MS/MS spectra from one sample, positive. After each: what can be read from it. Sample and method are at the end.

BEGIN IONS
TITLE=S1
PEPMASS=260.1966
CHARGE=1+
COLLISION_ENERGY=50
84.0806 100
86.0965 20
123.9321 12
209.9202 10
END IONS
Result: The ion is C12H26N3O3+. Likely class: Carboxylic acids and derivatives. tR 1132 s.
Peak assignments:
86.0965 C5H12N+
84.0806 C5H10N+

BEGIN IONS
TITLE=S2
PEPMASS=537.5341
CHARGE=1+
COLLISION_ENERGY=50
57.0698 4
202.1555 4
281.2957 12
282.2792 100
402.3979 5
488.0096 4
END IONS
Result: Likely formula C34H68N2O2 ([M+H]+, ion C34H69N2O2+). Likely class: Fatty Acyls. tR 1132 s.
Peak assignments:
282.2792 C18H36NO+
281.2957 C18H37N2+
57.0698 C4H9+
Structure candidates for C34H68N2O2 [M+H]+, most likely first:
N-[2-(hexadecanoylamino)ethyl]hexadecanamide, CCCCCCCCCCCCCCCC(=O)NCCNC(=O)CCCCCCCCCCCCCCC 0.54
2-hexyl-N-[2-(2-hexyldecanoylamino)ethyl]decanamide, CCCCCCCCC(CCCCCC)C(=O)NCCNC(=O)C(CCCCCC)CCCCCCCC 0.04
none of these 0.42

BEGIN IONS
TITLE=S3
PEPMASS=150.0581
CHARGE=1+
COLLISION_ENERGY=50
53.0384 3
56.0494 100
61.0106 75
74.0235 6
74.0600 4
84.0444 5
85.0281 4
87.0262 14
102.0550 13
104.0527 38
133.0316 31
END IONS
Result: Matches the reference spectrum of Methionine. Formula C5H11NO2S, ion [M+H]+, structure CSCCC(N)C(=O)O. Stereochemistry is not determined. Class: Organic acids and derivatives > Carboxylic acids and derivatives. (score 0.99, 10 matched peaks). tR 1132 s.
Peak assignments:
133.0316 C5H9O2S+
104.0527 C4H10NS+
102.0550 C4H8NO2+
87.0262 C4H7S+
85.0281 C4H5O2+
84.0444 C4H6NO+
74.0600 C3H8NO+
74.0235 C2H4NO2+
61.0106 C2H5S+
56.0494 C3H6N+

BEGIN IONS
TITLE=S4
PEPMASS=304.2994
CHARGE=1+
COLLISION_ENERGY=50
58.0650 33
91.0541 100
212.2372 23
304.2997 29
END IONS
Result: The ion is C21H38N+. tR 1132 s.
Peak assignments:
304.2997 C21H38N+ precursor
212.2372 C14H30N+
91.0541 C7H7+
58.0650 C3H8N+

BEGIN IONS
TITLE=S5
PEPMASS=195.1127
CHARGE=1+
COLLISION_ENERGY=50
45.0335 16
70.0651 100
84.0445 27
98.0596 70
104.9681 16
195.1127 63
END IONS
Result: The ion is C10H15N2O2+. tR 1132 s.
Peak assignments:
195.1127 C10H15N2O2+ precursor
98.0596 C5H8NO+
84.0445 C4H6NO+
70.0651 C4H8N+
45.0335 C2H5O+

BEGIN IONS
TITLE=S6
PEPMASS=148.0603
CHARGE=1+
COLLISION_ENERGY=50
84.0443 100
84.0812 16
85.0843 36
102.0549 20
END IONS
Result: Likely formula C5H9NO4 ([M+H]+, ion C5H10NO4+). tR 1132 s.
Peak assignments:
102.0549 C4H8NO2+
84.0443 C4H6NO+
Structure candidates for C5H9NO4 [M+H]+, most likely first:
glutamic acid, NC(CCC(=O)O)C(=O)O 0.30
4-Hydroxyglutamate semialdehyde, NC(CC(O)C=O)C(=O)O 0.05
3-hydroxypropionyl glycine, O=C(O)CNC(=O)CCO (in silico) 0.04
none of these 0.61

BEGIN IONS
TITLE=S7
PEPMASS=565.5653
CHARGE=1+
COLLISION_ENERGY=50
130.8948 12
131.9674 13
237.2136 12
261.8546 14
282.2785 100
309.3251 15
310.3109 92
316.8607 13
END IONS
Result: Likely formula C36H72N2O2 ([M+H]+, ion C36H73N2O2+). tR 1133 s.
Peak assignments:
310.3109 C20H40NO+
309.3251 C20H41N2+
282.2785 C18H36NO+
Structure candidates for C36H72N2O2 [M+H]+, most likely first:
N-[2-(hexadecanoylamino)ethyl]octadecanamide, CCCCCCCCCCCCCCCCCC(=O)NCCNC(=O)CCCCCCCCCCCCCCC 0.52
none of these 0.48

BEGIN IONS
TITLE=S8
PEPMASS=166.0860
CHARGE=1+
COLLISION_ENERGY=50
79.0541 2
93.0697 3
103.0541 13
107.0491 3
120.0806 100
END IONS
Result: [M+H]+, C9H11NO2, NC(Cc1ccccc1)C(=O)O, Phenylalanine [level 2]. Compound class: Carboxylic acids and derivatives. tR 1133 s.
Peak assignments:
120.0806 C8H10N+
107.0491 C7H7O+
103.0541 C8H7+
93.0697 C7H9+
79.0541 C6H7+

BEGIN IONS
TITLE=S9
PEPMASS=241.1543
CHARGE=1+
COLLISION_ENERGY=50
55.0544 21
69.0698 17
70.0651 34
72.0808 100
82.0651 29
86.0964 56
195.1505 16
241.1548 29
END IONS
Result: The ion is C12H21N2O3+. tR 1133 s.
Peak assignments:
241.1548 C12H21N2O3+ precursor
86.0964 C5H12N+
82.0651 C5H8N+
72.0808 C4H10N+
70.0651 C4H8N+
69.0698 C5H9+
55.0544 C4H7+

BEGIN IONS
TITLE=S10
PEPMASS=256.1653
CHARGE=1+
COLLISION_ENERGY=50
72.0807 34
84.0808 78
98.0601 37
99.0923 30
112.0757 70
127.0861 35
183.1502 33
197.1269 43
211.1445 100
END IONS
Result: The ion is C12H22N3O3+. Likely class: Carboxylic acids and derivatives. tR 1134 s.
Peak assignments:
211.1445 C11H19N2O2+
127.0861 C6H11N2O+
112.0757 C6H10NO+
99.0923 C5H11N2+
98.0601 C5H8NO+
84.0808 C5H10N+
72.0807 C4H10N+

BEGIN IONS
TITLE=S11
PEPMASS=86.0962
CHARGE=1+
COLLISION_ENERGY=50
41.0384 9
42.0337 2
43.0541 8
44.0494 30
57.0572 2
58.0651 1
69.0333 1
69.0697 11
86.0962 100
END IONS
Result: The ion is C5H12N+. Possibly formed in the source. tR 1134 s.
Peak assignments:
86.0962 C5H12N+ precursor
69.0697 C5H9+
44.0494 C2H6N+
43.0541 C3H7+
42.0337 C2H4N+
41.0384 C3H5+

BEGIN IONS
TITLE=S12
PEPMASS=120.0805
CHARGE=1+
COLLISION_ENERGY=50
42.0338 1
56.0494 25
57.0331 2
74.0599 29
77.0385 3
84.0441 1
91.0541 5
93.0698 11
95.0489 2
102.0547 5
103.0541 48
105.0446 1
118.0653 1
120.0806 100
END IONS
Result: The ion is C8H10N+. Possibly formed in the source. tR 1134 s.
Peak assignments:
120.0806 C8H10N+ precursor
103.0541 C8H7+
93.0698 C7H9+
91.0541 C7H7+
77.0385 C6H5+
56.0494 C3H6N+

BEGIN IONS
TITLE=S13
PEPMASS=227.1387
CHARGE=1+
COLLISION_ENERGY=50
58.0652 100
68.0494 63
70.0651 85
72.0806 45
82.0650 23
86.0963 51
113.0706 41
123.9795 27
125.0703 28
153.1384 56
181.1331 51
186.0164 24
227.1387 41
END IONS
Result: Likely formula C11H18N2O3 ([M+H]+, ion C11H19N2O3+). tR 1134 s.
Peak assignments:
227.1387 C11H19N2O3+ precursor
181.1331 C10H17N2O+
153.1384 C9H17N2+
125.0703 C6H9N2O+
113.0706 C5H9N2O+
86.0963 C5H12N+
82.0650 C5H8N+
72.0806 C4H10N+
70.0651 C4H8N+
68.0494 C4H6N+
58.0652 C3H8N+
Structure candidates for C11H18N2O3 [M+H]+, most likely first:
cyclo(L-Leu-L-4-Hyp), CC(C)CC1NC(=O)C2CC(O)CN2C1=O 0.12
CC(C)CC1NC(=O)C2C(O)CCN2C1=O 0.10
CCC(C)C1NC(=O)C2C(O)CCN2C1=O 0.07
CCC(C)C1NC(=O)C2CCC(O)N2C1=O 0.04
Staphyloamide A, CCC(C)C1NC(=O)C2(O)CCCN2C1=O 0.04
none of these 0.63

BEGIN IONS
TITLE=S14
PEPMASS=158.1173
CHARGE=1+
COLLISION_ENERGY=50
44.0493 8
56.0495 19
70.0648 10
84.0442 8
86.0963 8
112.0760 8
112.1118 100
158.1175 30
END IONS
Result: Likely formula C8H15NO2 ([M+H]+, ion C8H16NO2+). Likely class: Carboxylic acids and derivatives. tR 1134 s.
Peak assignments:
158.1175 C8H16NO2+ precursor
112.1118 C7H14N+
112.0760 C6H10NO+
86.0963 C5H12N+
84.0442 C4H6NO+
70.0648 C4H8N+
56.0495 C3H6N+
44.0493 C2H6N+
Structure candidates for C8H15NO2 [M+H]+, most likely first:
2-(ethenylamino)-4-methylpentanoic acid, C=CNC(CC(C)C)C(=O)O 0.19
2-methyl-4-(2-methylpropyl)-1,3-oxazolidin-5-one, CC(C)CC1NC(C)OC1=O 0.09
2-(pentylideneamino)propanoic acid, CCCCC=NC(C)C(=O)O 0.06
C=CNC(C(=O)O)C(C)CC (in silico) 0.05
none of these 0.61

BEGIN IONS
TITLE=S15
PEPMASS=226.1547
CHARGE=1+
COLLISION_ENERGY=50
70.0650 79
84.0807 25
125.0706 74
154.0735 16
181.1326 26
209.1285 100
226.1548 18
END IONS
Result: The ion is C11H20N3O2+. Likely class: Carboxylic acids and derivatives. tR 1134 s.
Peak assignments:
226.1548 C11H20N3O2+ precursor
209.1285 C11H17N2O2+
181.1326 C10H17N2O+
154.0735 C7H10N2O2+•
125.0706 C6H9N2O+
84.0807 C5H10N+
70.0650 C4H8N+

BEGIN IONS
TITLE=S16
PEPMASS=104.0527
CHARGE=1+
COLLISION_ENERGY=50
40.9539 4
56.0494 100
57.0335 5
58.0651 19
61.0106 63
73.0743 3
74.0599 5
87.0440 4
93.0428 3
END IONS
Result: The ion is C4H10NS+. Possibly formed in the source. tR 1134 s.
Peak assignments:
61.0106 C2H5S+
58.0651 C3H8N+
56.0494 C3H6N+

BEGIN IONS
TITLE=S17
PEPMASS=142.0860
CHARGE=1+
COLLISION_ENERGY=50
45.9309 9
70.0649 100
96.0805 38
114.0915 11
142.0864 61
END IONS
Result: The ion is C7H12NO2+. tR 1134 s.
Peak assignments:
142.0864 C7H12NO2+ precursor
114.0915 C6H12NO+
96.0805 C6H10N+
70.0649 C4H8N+
Structure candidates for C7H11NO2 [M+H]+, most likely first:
CC1OC(=O)C2CCCN12 0.18
none of these 0.82

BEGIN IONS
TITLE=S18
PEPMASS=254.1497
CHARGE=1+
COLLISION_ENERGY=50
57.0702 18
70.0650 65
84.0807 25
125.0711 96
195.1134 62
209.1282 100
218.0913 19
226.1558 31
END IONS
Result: The ion is C12H20N3O3+. Likely class: Carboxylic acids and derivatives. tR 1134 s.
Peak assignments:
209.1282 C11H17N2O2+
195.1134 C10H15N2O2+
125.0711 C6H9N2O+
84.0807 C5H10N+
70.0650 C4H8N+
57.0702 C4H9+

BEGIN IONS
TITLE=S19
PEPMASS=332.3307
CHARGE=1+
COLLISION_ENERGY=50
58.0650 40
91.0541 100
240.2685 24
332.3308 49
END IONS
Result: [M]+ of C23H42N: Benzyl-dimethyl-tetradecylammonium, CCCCCCCCCCCCCC[N+](C)(C)Cc1ccccc1, or an isomer much like it. Likely class: Benzene and substituted derivatives. tR 1135 s.
Peak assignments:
332.3308 C23H42N+ precursor
240.2685 C16H34N+
91.0541 C7H7+
58.0650 C3H8N+
Structure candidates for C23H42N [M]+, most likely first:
Benzyl-dimethyl-tetradecylammonium, CCCCCCCCCCCCCC[N+](C)(C)Cc1ccccc1 0.97
none of these 0.03

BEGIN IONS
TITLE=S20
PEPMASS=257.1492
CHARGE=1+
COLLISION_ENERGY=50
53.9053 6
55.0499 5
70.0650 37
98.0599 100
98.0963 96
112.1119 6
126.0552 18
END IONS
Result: The ion is C12H21N2O4+. Likely class: Carboxylic acids and derivatives. tR 1135 s.
Peak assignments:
126.0552 C6H8NO2+
112.1119 C7H14N+
98.0963 C6H12N+
98.0599 C5H8NO+
70.0650 C4H8N+
Structure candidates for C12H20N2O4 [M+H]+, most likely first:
CCC(C)C(NC(=O)C1CCCN1C=O)C(=O)O (in silico) 0.06
CC(C)CC(NC(=O)C1CCCN1C=O)C(=O)O (in silico) 0.04
none of these 0.90

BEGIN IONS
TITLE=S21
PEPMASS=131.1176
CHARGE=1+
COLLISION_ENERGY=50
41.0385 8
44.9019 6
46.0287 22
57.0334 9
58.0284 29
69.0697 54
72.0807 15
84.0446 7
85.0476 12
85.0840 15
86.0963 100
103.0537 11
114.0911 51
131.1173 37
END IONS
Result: Likely formula C6H14N2O ([M+H]+, ion C6H15N2O+). Likely class: Carboxylic acids and derivatives. tR 1135 s.
Peak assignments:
131.1173 C6H15N2O+ precursor
114.0911 C6H12NO+
86.0963 C5H12N+
72.0807 C4H10N+
69.0697 C5H9+
58.0284 C2H4NO+
57.0334 C3H5O+
46.0287 CH4NO+
41.0385 C3H5+
Structure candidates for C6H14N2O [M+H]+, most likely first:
N-(5-aminopentyl)formamide, NCCCCCNC=O 0.45
none of these 0.55

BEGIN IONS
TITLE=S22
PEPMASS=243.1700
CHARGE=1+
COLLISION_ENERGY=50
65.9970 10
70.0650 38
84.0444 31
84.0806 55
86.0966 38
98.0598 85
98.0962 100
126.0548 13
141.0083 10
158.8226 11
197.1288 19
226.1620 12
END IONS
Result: The ion is C12H23N2O3+. tR 1135 s.
Peak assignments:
197.1288 C10H17N2O2+
126.0548 C6H8NO2+
98.0962 C6H12N+
98.0598 C5H8NO+
86.0966 C5H12N+
84.0806 C5H10N+
84.0444 C4H6NO+
70.0650 C4H8N+
65.9970 C3NO+

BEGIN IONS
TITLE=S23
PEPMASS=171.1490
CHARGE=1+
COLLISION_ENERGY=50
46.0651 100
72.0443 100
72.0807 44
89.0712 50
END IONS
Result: Likely formula C9H18N2O ([M+H]+, ion C9H19N2O+). Likely class: Organic carbonic acids and derivatives. tR 1135 s.
Peak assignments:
89.0712 C3H9N2O+
72.0807 C4H10N+
72.0443 C3H6NO+
46.0651 C2H8N+

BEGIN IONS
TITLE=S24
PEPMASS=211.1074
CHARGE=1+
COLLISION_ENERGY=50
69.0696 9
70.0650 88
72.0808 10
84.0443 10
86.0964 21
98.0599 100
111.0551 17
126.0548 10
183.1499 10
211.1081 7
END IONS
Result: The ion is C10H15N2O3+. tR 1135 s.
Peak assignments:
211.1081 C10H15N2O3+ precursor
126.0548 C6H8NO2+
111.0551 C5H7N2O+
98.0599 C5H8NO+
86.0964 C5H12N+
84.0443 C4H6NO+
72.0808 C4H10N+
70.0650 C4H8N+
69.0696 C5H9+
Structure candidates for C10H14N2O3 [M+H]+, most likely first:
Cyclic-Pro-hyp, O=C1C2CC(O)CN2C(=O)C2CCCN12 0.10
none of these 0.90

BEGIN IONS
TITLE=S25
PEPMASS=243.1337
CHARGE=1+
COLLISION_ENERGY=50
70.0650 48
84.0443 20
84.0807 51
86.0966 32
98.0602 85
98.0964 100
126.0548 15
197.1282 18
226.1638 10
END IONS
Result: The ion is C11H19N2O4+. tR 1136 s.
Peak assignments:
197.1282 C10H17N2O2+
126.0548 C6H8NO2+
98.0964 C6H12N+
98.0602 C5H8NO+
86.0966 C5H12N+
84.0807 C5H10N+
84.0443 C4H6NO+
70.0650 C4H8N+

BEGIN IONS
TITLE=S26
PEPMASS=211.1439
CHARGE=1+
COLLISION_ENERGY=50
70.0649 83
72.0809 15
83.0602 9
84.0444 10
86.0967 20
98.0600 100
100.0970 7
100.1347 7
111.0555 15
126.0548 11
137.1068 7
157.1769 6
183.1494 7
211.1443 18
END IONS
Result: The ion is C11H19N2O2+. Likely class: Carboxylic acids and derivatives. tR 1136 s.
Peak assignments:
211.1443 C11H19N2O2+ precursor
183.1494 C10H19N2O+
137.1068 C8H13N2+
126.0548 C6H8NO2+
111.0555 C5H7N2O+
98.0600 C5H8NO+
86.0967 C5H12N+
84.0444 C4H6NO+
83.0602 C4H7N2+
72.0809 C4H10N+
70.0649 C4H8N+

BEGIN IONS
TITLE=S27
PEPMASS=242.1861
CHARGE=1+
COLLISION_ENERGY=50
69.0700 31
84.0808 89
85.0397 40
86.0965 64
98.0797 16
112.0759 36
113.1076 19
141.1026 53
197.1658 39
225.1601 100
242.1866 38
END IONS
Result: The ion is C12H24N3O2+. tR 1136 s.
Peak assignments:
242.1866 C12H24N3O2+ precursor
225.1601 C12H21N2O2+
141.1026 C7H13N2O+
113.1076 C6H13N2+
112.0759 C6H10NO+
86.0965 C5H12N+
85.0397 C3H5N2O+
84.0808 C5H10N+
69.0700 C5H9+

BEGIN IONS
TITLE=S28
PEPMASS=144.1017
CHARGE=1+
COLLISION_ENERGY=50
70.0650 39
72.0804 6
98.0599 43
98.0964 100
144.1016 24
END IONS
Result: The ion is C7H14NO2+. tR 1136 s.
Peak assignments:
144.1016 C7H14NO2+ precursor
98.0964 C6H12N+
98.0599 C5H8NO+
72.0804 C4H10N+
70.0650 C4H8N+

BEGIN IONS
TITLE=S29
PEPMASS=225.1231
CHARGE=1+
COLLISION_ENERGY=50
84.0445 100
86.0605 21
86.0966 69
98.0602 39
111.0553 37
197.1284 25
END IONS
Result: The ion is C11H17N2O3+. tR 1136 s.
Peak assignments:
197.1284 C10H17N2O2+
111.0553 C5H7N2O+
98.0602 C5H8NO+
86.0966 C5H12N+
86.0605 C4H8NO+
84.0445 C4H6NO+

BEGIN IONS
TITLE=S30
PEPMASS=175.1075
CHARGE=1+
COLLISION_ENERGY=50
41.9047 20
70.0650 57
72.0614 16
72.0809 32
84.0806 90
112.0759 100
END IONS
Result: The ion is C7H15N2O3+. Likely class: Carboxylic acids and derivatives. tR 1136 s.
Peak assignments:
112.0759 C6H10NO+
84.0806 C5H10N+
72.0809 C4H10N+
70.0650 C4H8N+
Structure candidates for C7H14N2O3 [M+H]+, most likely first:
N-epsilon-Formyl-L-lysine, NC(CCCCNC=O)C(=O)O 0.20
none of these 0.80

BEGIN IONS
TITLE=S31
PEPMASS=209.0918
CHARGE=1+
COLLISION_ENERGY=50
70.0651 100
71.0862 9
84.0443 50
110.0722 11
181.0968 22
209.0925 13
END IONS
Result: The ion is C10H13N2O3+. Likely class: Carboxylic acids and derivatives. tR 1136 s.
Peak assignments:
209.0925 C10H13N2O3+ precursor
181.0968 C9H13N2O2+
84.0443 C4H6NO+
70.0651 C4H8N+
Structure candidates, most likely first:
1,7-diazatricyclo[7.3.0.03,7]dodecane-2,6,8-trione, O=C1C2CCC(=O)N2C(=O)C2CCCN12 as [M+H]+ 0.21
Cyclo(Pro-Glu), O=C(O)CCC1NC(=O)C2CCCN2C1=O as [M+H-H2O]+ 0.10
PyroGlu-Pro, O=C1CCC(C(=O)N2CCCC2C(=O)O)N1 as [M+H-H2O]+ 0.06
none of these 0.63

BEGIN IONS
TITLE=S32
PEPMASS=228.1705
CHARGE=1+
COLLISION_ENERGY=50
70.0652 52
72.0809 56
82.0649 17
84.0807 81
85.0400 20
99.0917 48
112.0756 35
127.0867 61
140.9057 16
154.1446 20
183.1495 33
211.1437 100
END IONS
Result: The ion is C11H22N3O2+. Likely class: Carboxylic acids and derivatives. tR 1136 s.
Peak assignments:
211.1437 C11H19N2O2+
183.1495 C10H19N2O+
127.0867 C6H11N2O+
112.0756 C6H10NO+
99.0917 C5H11N2+
85.0400 C3H5N2O+
84.0807 C5H10N+
82.0649 C5H8N+
72.0809 C4H10N+
70.0652 C4H8N+
Structure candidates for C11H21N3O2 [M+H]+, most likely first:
3-(4-aminobutyl)-6-propan-2-ylpiperazine-2,5-dione, CC(C)C1NC(=O)C(CCCCN)NC1=O (in silico) 0.10
none of these 0.90

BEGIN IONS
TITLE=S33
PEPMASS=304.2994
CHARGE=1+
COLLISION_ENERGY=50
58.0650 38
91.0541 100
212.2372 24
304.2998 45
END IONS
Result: [M]+ of C21H38N: Benzododecinium, CCCCCCCCCCCC[N+](C)(C)Cc1ccccc1, or an isomer much like it. Likely class: Benzene and substituted derivatives. tR 1137 s.
Peak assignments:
304.2998 C21H38N+ precursor
212.2372 C14H30N+
91.0541 C7H7+
58.0650 C3H8N+
Structure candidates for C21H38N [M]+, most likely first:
Benzododecinium, CCCCCCCCCCCC[N+](C)(C)Cc1ccccc1 0.97
none of these 0.03

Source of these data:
Organism: Escherichia coli
MS platform: Thermo Orbitrap Exploris 240
Run details: time: 2 h; material: culture supernatant; strain: clinical isolate; treatment: untreated growth control; sample source: E coli bacteria medium supernatant; timepoint: 2h
Dataset: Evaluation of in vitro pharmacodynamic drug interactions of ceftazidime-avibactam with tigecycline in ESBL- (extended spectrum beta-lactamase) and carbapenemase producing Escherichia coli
